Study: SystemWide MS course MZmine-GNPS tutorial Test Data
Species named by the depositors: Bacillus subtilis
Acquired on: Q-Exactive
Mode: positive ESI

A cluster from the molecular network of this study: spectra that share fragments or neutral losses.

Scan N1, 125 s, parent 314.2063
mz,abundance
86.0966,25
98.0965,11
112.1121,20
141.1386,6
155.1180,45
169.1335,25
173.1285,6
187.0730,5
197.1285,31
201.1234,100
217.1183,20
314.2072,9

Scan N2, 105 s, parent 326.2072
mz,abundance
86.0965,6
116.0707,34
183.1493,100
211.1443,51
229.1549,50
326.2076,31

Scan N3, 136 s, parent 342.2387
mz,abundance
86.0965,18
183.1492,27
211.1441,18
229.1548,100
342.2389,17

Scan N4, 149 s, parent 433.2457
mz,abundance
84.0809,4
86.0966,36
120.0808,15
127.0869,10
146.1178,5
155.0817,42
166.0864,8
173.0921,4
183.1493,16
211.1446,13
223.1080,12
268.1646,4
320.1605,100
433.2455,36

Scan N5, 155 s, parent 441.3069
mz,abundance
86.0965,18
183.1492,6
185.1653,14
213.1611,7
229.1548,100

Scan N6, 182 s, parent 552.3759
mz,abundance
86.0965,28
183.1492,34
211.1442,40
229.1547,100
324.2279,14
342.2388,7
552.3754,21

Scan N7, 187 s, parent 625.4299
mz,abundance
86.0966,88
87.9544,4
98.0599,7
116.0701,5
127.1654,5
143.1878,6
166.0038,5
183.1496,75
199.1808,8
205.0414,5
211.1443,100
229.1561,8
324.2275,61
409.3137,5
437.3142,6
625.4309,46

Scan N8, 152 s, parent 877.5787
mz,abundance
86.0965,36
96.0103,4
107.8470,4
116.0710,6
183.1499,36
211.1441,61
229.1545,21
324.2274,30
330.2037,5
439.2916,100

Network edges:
N6 = N3 +C11H18N2O2 (210.1372)
N3 = N2 +CH4 (16.0314)
N4 = N3 +C5HNO (91.0070)
N3 = N1 +C2H4 (28.0323)
N6 = N5 +C6H9NO (111.0691)
N7 = N6 +C3H7NO (73.0540)
N8 = N6 +C16H27N3O4 (325.2028)

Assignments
N3: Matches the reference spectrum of diprotin A. Formula C17H31N3O4, ion [M+H]+, structure CCC(C)C(N)C(=O)N1CCCC1C(=O)NC(C(=O)O)C(C)CC. Stereochemistry is not determined.
N6: Ion C28H50N5O6+, likely [M+H]+ of C28H49N5O6; structure open.
N2: Ion C16H28N3O4+, likely [M+H]+ of C16H27N3O4; structure open.
N4: Ion C22H33N4O5+, likely [M+H]+ of C22H32N4O5; structure open. Class: Polypeptides.
N1: The ion is C15H28N3O4+. Class: Carboxylic acids and derivatives.
N5: Ion C22H41N4O5+, likely [M+H]+ of C22H40N4O5; structure open.
N7: Ion C31H57N6O7+, likely [M+H]+ of C31H56N6O7; structure open. Class: Polypeptides.
N8: The ion is C44H77N8O10+. Class: Polypeptides.
